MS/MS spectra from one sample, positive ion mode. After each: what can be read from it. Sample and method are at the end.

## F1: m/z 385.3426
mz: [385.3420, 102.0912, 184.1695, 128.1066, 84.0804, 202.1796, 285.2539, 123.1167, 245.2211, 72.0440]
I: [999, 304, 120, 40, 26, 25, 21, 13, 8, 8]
Likely formula C22H44N2O3 ([M+H]+, ion C22H45N2O3+). RT 3.2 min.
Assigned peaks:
- 84.0804 = C5H10N+
- 102.0912 = C5H12NO+
- 123.1167 = C9H15+
- 128.1066 = C7H14NO+
- 184.1695 = C11H22NO+
- 202.1796 = C11H24NO2+
- 285.2539 = C16H33N2O2+
- 385.3420 = C22H45N2O3+ (precursor)

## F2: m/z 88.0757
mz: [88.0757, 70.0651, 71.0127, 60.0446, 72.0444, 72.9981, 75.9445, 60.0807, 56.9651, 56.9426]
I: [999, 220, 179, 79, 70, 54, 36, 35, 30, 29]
Likely formula C4H9NO ([M+H]+, ion C4H10NO+). RT 2.9 min.
Assigned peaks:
- 60.0446 = C2H6NO+ (loss of C2H4)
- 60.0807 = C3H10N+ (loss of CO)
- 70.0651 = C4H8N+ (loss of H2O)
- 72.0444 = C3H6NO+ (loss of CH4)
- 88.0757 = C4H10NO+ (precursor)
Structure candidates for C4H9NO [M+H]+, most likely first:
- Dimethylacetamide, CC(=O)N(C)C (31%)
- Isobutyramide, CC(C)C(N)=O (6%)
- not listed (63%)

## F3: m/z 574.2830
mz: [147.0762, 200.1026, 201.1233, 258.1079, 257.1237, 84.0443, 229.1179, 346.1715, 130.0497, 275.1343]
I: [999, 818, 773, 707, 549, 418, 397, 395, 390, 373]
Likely formula C23H39N7O10 ([M+H]+, ion C23H40N7O10+). RT 2.9 min.
Assigned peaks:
- 84.0443 = C4H6NO+
- 130.0497 = C5H8NO3+
- 147.0762 = C5H11N2O3+
- 200.1026 = C8H14N3O3+
- 201.1233 = C9H17N2O3+
- 229.1179 = C10H17N2O4+
- 258.1079 = C10H16N3O5+
- 275.1343 = C10H19N4O5+
Structure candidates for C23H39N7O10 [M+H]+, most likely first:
- CC(NC(=O)C(NC(=O)C(N)CCC(=O)O)C(C)C)C(=O)NC(CCC(N)=O)C(=O)NC(CCC(N)=O)C(=O)O (in silico) (18%)
- not listed (82%)

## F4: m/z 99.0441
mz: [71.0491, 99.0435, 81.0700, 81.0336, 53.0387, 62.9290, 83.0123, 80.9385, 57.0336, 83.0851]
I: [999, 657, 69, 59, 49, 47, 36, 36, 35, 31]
The ion is C5H7O2+. RT 2.8 min.
Assigned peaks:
- 53.0387 = C4H5+ (loss of CH2O2)
- 71.0491 = C4H7O+ (loss of CO)
- 81.0336 = C5H5O+ (loss of H2O)
- 99.0435 = C5H7O2+ (precursor)
Structure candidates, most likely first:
- Levulinic acid, CC(=O)CCC(=O)O as [M+H-H2O]+ (30%)
- 2-methylbut-2-enedial, CC(C=O)=CC=O as [M+H]+ (5%)
- alpha-Angelica lactone, CC1=CCC(=O)O1 as [M+H]+ (3%)
- not listed (62%)

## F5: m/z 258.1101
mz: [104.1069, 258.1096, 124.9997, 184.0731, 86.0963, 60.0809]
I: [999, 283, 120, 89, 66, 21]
Glycero-3-phosphocholine, C8H20NO6P, [M+H]+, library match (level 2). SMILES C[N+](C)(C)CCOP(=O)([O-])OCC(O)CO. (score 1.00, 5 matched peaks). RT 0.6 min.
Assigned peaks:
- 60.0809 = C3H10N+
- 86.0963 = C5H12N+
- 104.1069 = C5H14NO+
- 124.9997 = C2H6O4P+
- 184.0731 = C5H15NO4P+ (loss of C3H6O2)
- 258.1096 = C8H21NO6P+ (precursor)

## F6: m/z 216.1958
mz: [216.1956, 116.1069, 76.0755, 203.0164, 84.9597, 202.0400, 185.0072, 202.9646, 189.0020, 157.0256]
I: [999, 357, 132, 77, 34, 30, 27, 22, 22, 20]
Likely formula C12H25NO2 ([M+H]+, ion C12H26NO2+). RT 3.5 min.
Assigned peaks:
- 76.0755 = C3H10NO+
- 116.1069 = C6H14NO+
- 216.1956 = C12H26NO2+ (precursor)
Structure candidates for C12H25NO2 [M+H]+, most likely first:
- 1-(2-methoxyethyl)-2,2,6,6-tetramethylpiperidin-4-ol, COCCN1C(C)(C)CC(O)CC1(C)C (17%)
- 1-(2-hydroxypropyl)-2,2,6,6-tetramethylpiperidin-4-ol, CC(O)CN1C(C)(C)CC(O)CC1(C)C (13%)
- 1-(3-hydroxypropyl)-2,2,6,6-tetramethylpiperidin-4-ol, CC1(C)CC(O)CC(C)(C)N1CCCO (in silico) (6%)
- not listed (64%)

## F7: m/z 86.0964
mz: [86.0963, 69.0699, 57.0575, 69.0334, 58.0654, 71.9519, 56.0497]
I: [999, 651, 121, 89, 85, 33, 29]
The ion is C5H12N+. RT 1.8 min.
Assigned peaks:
- 56.0497 = C3H6N+ (loss of C2H6)
- 58.0654 = C3H8N+ (loss of C2H4)
- 69.0699 = C5H9+ (loss of NH3)
- 86.0963 = C5H12N+ (precursor)

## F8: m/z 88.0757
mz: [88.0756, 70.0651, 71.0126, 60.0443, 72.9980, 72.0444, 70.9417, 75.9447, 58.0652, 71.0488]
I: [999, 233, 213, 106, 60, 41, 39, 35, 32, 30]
Likely formula C4H9NO ([M+H]+, ion C4H10NO+). RT 2.1 min.
Assigned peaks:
- 58.0652 = C3H8N+ (loss of CH2O)
- 60.0443 = C2H6NO+ (loss of C2H4)
- 70.0651 = C4H8N+ (loss of H2O)
- 71.0488 = C4H7O+ (loss of NH3)
- 72.0444 = C3H6NO+ (loss of CH4)
- 88.0756 = C4H10NO+ (precursor)
Structure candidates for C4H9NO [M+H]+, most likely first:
- Dimethylacetamide, CC(=O)N(C)C (31%)
- Isobutyramide, CC(C)C(N)=O (6%)
- not listed (63%)

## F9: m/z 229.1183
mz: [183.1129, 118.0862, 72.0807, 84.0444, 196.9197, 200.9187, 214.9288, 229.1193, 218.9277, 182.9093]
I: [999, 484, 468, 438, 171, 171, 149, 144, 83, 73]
Likely formula C10H16N2O4 ([M+H]+, ion C10H17N2O4+). RT 1.9 min.
Assigned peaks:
- 72.0807 = C4H10N+
- 84.0444 = C4H6NO+
- 118.0862 = C5H12NO2+
- 183.1129 = C9H15N2O2+ (loss of CH2O2)
- 229.1193 = C10H17N2O4+ (precursor)
Structure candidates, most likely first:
- Pyroglutamylvaline, CC(C)C(NC(=O)C1CCC(=O)N1)C(=O)O as [M+H]+ (18%)
- H-glu-val-oh, CC(C)C(NC(=O)C(N)CCC(=O)O)C(=O)O as [M+H-H2O]+ (5%)
- not listed (77%)

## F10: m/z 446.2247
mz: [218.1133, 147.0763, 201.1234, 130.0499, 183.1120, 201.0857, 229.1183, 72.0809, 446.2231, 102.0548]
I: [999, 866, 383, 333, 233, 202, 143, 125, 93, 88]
Likely formula C18H31N5O8 ([M+H]+, ion C18H32N5O8+). RT 2.5 min.
Assigned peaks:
- 72.0809 = C4H10N+
- 102.0548 = C4H8NO2+
- 130.0499 = C5H8NO3+
- 147.0763 = C5H11N2O3+
- 183.1120 = C9H15N2O2+
- 201.0857 = C6H11N5O3+•
- 201.1234 = C9H17N2O3+
- 218.1133 = C8H16N3O4+
- 229.1183 = C10H17N2O4+
- 446.2231 = C18H32N5O8+ (precursor)
Structure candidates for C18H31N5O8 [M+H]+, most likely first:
- CC(NC(=O)C(NC(=O)C(N)CCC(=O)O)C(C)C)C(=O)NC(CCC(N)=O)C(=O)O (in silico) (10%)
- not listed (90%)

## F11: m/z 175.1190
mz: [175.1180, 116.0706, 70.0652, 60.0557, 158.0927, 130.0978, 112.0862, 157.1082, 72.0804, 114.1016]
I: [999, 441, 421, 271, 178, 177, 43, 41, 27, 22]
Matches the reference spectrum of Arginine. Formula C6H14N4O2, ion [M+H]+, structure NC(N)=NCCCC(N)C(=O)O. Regioisomers cannot be ruled out by MS2. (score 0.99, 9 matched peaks). RT 0.6 min.
Assigned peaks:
- 70.0652 = C4H8N+
- 72.0804 = C4H10N+
- 112.0862 = C5H10N3+ (loss of CH5NO2)
- 114.1016 = C5H12N3+ (loss of CH3NO2)
- 116.0706 = C5H10NO2+ (loss of CH5N3)
- 130.0978 = C5H12N3O+ (loss of CH3NO)
- 157.1082 = C6H13N4O+ (loss of H2O)
- 158.0927 = C6H12N3O2+ (loss of NH3)
- 175.1180 = C6H15N4O2+ (precursor)

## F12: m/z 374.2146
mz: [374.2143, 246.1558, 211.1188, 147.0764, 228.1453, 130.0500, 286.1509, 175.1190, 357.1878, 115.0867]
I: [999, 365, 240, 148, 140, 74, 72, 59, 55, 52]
Likely formula C14H27N7O5 ([M+H]+, ion C14H28N7O5+). RT 2.1 min.
Assigned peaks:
- 115.0867 = C5H11N2O+
- 130.0500 = C5H8NO3+
- 147.0764 = C5H11N2O3+
- 175.1190 = C6H15N4O2+
- 211.1188 = C9H15N4O2+
- 228.1453 = C9H18N5O2+
- 246.1558 = C9H20N5O3+
- 286.1509 = C11H20N5O4+ (loss of C3H8N2O)
- 357.1878 = C14H25N6O5+ (loss of NH3)
- 374.2143 = C14H28N7O5+ (precursor)
Structure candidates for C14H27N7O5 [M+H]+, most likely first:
- Ala-Arg-Gln, CC(N)C(=O)NC(CCCN=C(N)N)C(=O)NC(CCC(N)=O)C(=O)O (43%)
- not listed (57%)

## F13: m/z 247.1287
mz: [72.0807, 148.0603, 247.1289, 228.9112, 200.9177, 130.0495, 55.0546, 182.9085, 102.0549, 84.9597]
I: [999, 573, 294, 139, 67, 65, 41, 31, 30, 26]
C10H18N2O5, seen as [M+H]+. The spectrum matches Val-Glu, CC(C)C(N)C(=O)NC(CCC(=O)O)C(=O)O (MSI level 2). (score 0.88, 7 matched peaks). RT 1.2 min.
Assigned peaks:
- 55.0546 = C4H7+
- 72.0807 = C4H10N+ valine immonium
- 102.0549 = C4H8NO2+
- 130.0495 = C5H8NO3+
- 148.0603 = C5H10NO4+ (loss of C5H9NO)
- 247.1289 = C10H19N2O5+ (precursor)

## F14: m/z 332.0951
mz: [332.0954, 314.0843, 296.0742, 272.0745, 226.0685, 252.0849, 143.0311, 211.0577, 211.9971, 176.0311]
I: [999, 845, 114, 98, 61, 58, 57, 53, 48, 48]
Neutral formula C11H19NO9 ([M+Na]+); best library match N-acetylneuraminate, SMILES CC(=O)NC1C(O)CC(O)(C(=O)O)OC1C(O)C(O)CO. RT 0.7 min.
Assigned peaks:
- 143.0311 = C4H8NaO4+
- 211.0577 = C8H12NaO5+
- 226.0685 = C8H13NNaO5+
- 252.0849 = C10H15NNaO5+ (loss of CH4O4)
- 272.0745 = C9H15NNaO7+ (loss of C2H4O2)
- 314.0843 = C11H17NNaO8+ (loss of H2O)
- 332.0954 = C11H19NNaO9+ (precursor)

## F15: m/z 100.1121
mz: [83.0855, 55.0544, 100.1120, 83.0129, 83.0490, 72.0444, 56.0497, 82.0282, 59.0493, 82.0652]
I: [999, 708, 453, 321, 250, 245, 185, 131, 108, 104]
Likely formula C6H13N ([M+H]+, ion C6H14N+). Class: Organonitrogen compounds. RT 1.1 min.
Assigned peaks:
- 55.0544 = C4H7+ (loss of C2H7N)
- 56.0497 = C3H6N+ (loss of C3H8)
- 83.0855 = C6H11+ (loss of NH3)
- 100.1120 = C6H14N+ (precursor)
Structure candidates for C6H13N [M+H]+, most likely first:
- Cyclohexylamine, NC1CCCCC1 (40%)
- not listed (60%)

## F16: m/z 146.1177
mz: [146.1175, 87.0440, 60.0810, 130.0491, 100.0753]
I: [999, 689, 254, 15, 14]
The ion is C7H16NO2+. RT 0.7 min.
Assigned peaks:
- 60.0810 = C3H10N+ (loss of C4H6O2)
- 87.0440 = C4H7O2+ (loss of C3H9N)
- 146.1175 = C7H16NO2+ (precursor)

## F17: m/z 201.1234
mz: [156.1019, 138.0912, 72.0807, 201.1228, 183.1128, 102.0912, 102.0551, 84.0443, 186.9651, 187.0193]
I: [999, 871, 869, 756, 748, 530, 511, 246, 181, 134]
The ion is C9H17N2O3+. RT 2.1 min.
Assigned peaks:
- 72.0807 = C4H10N+
- 84.0443 = C4H6NO+
- 102.0551 = C4H8NO2+ (loss of C5H9NO)
- 102.0912 = C5H12NO+ (loss of C4H5NO2)
- 138.0912 = C8H12NO+ (loss of CH5NO2)
- 156.1019 = C8H14NO2+ (loss of CH3NO)
- 183.1128 = C9H15N2O2+ (loss of H2O)
- 201.1228 = C9H17N2O3+ (precursor)

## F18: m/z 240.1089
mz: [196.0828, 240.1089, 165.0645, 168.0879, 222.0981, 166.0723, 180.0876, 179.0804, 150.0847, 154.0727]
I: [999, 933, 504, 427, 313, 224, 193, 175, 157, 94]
[M+H]+ of Dihydrobiopterin (C9H13N5O3); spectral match. CC(O)C(O)C1=Nc2c([nH]c(N)nc2=O)NC1. RT 1.8 min.
Assigned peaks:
- 154.0727 = C5H8N5O+ (loss of C4H6O2)
- 165.0645 = C6H7N5O+•
- 166.0723 = C6H8N5O+ (loss of C3H6O2)
- 168.0879 = C6H10N5O+ (loss of C3H4O2)
- 180.0876 = C7H10N5O+ (loss of C2H4O2)
- 196.0828 = C7H10N5O2+ (loss of C2H4O)
- 222.0981 = C9H12N5O2+ (loss of H2O)
- 240.1089 = C9H14N5O3+ (precursor)

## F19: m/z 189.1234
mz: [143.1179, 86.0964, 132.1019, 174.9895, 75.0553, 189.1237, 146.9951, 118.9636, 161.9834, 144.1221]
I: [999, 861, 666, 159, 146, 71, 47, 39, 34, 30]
Likely formula C8H16N2O3 ([M+H]+, ion C8H17N2O3+). Class: Carboxylic acids and derivatives. RT 3.6 min.
Assigned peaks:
- 75.0553 = C2H7N2O+
- 86.0964 = C5H12N+
- 132.1019 = C6H14NO2+ (loss of C2H3NO)
- 143.1179 = C7H15N2O+ (loss of CH2O2)
- 189.1237 = C8H17N2O3+ (precursor)
Structure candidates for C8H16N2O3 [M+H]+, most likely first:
- Gly-Ile, CCC(C)C(NC(=O)CN)C(=O)O (17%)
- not listed (83%)

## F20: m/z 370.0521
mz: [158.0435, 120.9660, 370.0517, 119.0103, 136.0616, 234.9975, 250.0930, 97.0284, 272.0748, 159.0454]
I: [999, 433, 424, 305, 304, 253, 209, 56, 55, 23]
Neutral formula C10H14N5O7P ([M+Na]+); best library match adenosine 5'-monophosphate, SMILES Nc1ncnc2c1ncn2C1OC(COP(=O)(O)O)C(O)C1O. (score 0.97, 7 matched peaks). RT 1.0 min.
Assigned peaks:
- 97.0284 = C5H5O2+
- 119.0103 = C5H4NaO2+
- 136.0616 = C5H6N5+ protonated adenine
- 158.0435 = C5H5N5Na+
- 370.0517 = C10H14N5NaO7P+ (precursor)

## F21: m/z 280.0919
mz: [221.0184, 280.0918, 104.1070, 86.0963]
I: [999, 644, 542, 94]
Glycero-3-phosphocholine, C[N+](C)(C)CCOP(=O)([O-])OCC(O)CO; C8H20NO6P, [M+Na]+. No standard was run. Class: Glycerophospholipids. RT 0.6 min.
Assigned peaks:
- 86.0963 = C5H12N+
- 104.1070 = C5H14NO+ choline
- 221.0184 = C5H11NaO6P+ (loss of C3H9N)
- 280.0918 = C8H20NNaO6P+ (precursor)
Structure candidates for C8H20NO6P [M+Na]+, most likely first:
- Glycero-3-phosphocholine, C[N+](C)(C)CCOP(=O)([O-])OCC(O)CO (98%)
- not listed (2%)

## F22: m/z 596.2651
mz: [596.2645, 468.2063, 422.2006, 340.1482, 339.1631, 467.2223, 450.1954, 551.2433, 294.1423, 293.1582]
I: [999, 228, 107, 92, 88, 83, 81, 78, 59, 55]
Likely formula C23H39N7O10 ([M+Na]+, ion C23H39N7NaO10+). RT 2.9 min.
Assigned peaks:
- 293.1582 = C12H22N4NaO3+
- 294.1423 = C12H21N3NaO4+
- 467.2223 = C18H32N6NaO7+
- 468.2063 = C18H31N5NaO8+
- 551.2433 = C22H36N6NaO9+ (loss of CH3NO)
- 596.2645 = C23H39N7NaO10+ (precursor)

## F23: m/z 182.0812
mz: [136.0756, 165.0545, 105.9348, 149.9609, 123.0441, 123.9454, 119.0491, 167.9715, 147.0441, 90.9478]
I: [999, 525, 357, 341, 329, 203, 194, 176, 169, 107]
Tyrosine, NC(Cc1ccc(O)cc1)C(=O)O; C9H11NO3, [M+H]+. No standard was run. Class: Carboxylic acids and derivatives. RT 1.6 min.
Assigned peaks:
- 119.0491 = C8H7O+ (loss of CH5NO2)
- 123.0441 = C7H7O2+ (loss of C2H5NO)
- 136.0756 = C8H10NO+ tyrosine immonium
- 147.0441 = C9H7O2+ (loss of H2O + NH3)
- 165.0545 = C9H9O3+ (loss of NH3)
Structure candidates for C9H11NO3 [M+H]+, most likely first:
- Tyrosine, NC(Cc1ccc(O)cc1)C(=O)O (98%)
- not listed (2%)

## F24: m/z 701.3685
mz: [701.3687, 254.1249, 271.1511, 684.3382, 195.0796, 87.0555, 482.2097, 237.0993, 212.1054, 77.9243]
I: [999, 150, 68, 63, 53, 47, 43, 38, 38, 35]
Likely formula C27H48N12O10 ([M+H]+, ion C27H49N12O10+). RT 3.5 min.
Assigned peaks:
- 87.0555 = C3H7N2O+
- 195.0796 = C14H11O+
- 212.1054 = C12H12N4+•
- 237.0993 = C12H15NO4+•
- 254.1249 = C10H16N5O3+
- 271.1511 = C10H19N6O3+
- 482.2097 = C18H28N9O7+
- 701.3687 = C27H49N12O10+ (precursor)

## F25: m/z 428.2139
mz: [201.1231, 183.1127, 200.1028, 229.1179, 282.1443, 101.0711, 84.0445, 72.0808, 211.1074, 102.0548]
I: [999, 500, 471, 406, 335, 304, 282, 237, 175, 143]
The ion is C18H30N5O7+. RT 2.9 min.
Assigned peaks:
- 72.0808 = C4H10N+
- 84.0445 = C4H6NO+
- 101.0711 = C4H9N2O+
- 102.0548 = C4H8NO2+
- 183.1127 = C9H15N2O2+
- 200.1028 = C8H14N3O3+
- 201.1231 = C9H17N2O3+
- 211.1074 = C10H15N2O3+
- 229.1179 = C10H17N2O4+
- 282.1443 = C13H20N3O4+

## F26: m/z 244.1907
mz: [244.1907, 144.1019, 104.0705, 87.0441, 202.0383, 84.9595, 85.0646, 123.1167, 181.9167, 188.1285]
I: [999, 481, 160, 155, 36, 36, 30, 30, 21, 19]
Likely formula C13H25NO3 ([M+H]+, ion C13H26NO3+). RT 3.5 min.
Assigned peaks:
- 85.0646 = C5H9O+
- 87.0441 = C4H7O2+
- 104.0705 = C4H10NO2+
- 123.1167 = C9H15+
- 144.1019 = C7H14NO2+
- 188.1285 = C9H18NO3+ (loss of C4H8)
- 244.1907 = C13H26NO3+ (precursor)
Structure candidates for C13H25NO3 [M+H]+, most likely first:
- CC(=O)OCCN1C(C)(C)CC(O)CC1(C)C (in silico) (13%)
- CC1(C)CC(O)CC(C)(C)N1CCCC(=O)O (9%)
- not listed (78%)

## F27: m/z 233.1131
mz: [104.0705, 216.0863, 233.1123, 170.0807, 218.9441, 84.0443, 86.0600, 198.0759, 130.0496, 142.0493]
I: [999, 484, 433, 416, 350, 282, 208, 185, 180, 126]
Likely formula C9H16N2O5 ([M+H]+, ion C9H17N2O5+). RT 1.4 min.
Assigned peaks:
- 84.0443 = C4H6NO+
- 86.0600 = C4H8NO+
- 104.0705 = C4H10NO2+
- 130.0496 = C5H8NO3+
- 142.0493 = C6H8NO3+ (loss of C3H9NO2)
- 170.0807 = C8H12NO3+ (loss of CH5NO2)
- 198.0759 = C9H12NO4+ (loss of H2O + NH3)
- 216.0863 = C9H14NO5+ (loss of NH3)
- 233.1123 = C9H17N2O5+ (precursor)
Structure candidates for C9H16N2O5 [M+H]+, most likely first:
- gamma-Glutamyl-GABA, NC(CCC(=O)NCCCC(=O)O)C(=O)O (20%)
- CC(CNC(=O)CCC(N)C(=O)O)C(=O)O (11%)
- not listed (69%)

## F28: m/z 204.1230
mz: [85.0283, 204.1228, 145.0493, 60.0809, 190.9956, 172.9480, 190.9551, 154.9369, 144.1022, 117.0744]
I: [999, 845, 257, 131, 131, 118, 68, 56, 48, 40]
The ion is C9H18NO4+. RT 1.0 min.
Assigned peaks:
- 60.0809 = C3H10N+
- 85.0283 = C4H5O2+
- 144.1022 = C7H14NO2+ (loss of C2H4O2)
- 145.0493 = C6H9O4+ (loss of C3H9N)
- 204.1228 = C9H18NO4+ (precursor)
Structure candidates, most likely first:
- Acetylcarnitine, CC(=O)OC(CC(=O)O)C[N+](C)(C)C as [M]+ (36%)
- (3-acetyloxy-3-carboxypropyl)-trimethylazanium, CC(=O)OC(CC[N+](C)(C)C)C(=O)[O-] as [M]+ (4%)
- not listed (60%)

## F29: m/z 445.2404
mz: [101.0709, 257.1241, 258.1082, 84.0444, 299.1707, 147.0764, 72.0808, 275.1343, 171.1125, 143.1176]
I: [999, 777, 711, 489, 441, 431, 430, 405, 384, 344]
Likely formula C18H32N6O7 ([M+H]+, ion C18H33N6O7+). RT 1.4 min.
Assigned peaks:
- 72.0808 = C4H10N+
- 84.0444 = C4H6NO+
- 101.0709 = C4H9N2O+
- 143.1176 = C7H15N2O+
- 147.0764 = C5H11N2O3+
- 171.1125 = C8H15N2O2+
- 257.1241 = C10H17N4O4+
- 258.1082 = C10H16N3O5+
- 275.1343 = C10H19N4O5+
- 299.1707 = C13H23N4O4+
Structure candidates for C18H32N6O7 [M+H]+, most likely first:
- CC(NC(=O)C(N)C(C)C)C(=O)NC(CCC(N)=O)C(=O)NC(CCC(N)=O)C(=O)O (in silico) (13%)
- not listed (87%)

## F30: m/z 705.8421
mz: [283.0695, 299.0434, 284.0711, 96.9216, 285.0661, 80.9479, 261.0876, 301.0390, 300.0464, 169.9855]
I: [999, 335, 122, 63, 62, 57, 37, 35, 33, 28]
No confident match or formula. RT 0.6 min.

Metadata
Source: Mus musculus
Acquired on: Q Exactive HF
Material: pancreatic islets
Project: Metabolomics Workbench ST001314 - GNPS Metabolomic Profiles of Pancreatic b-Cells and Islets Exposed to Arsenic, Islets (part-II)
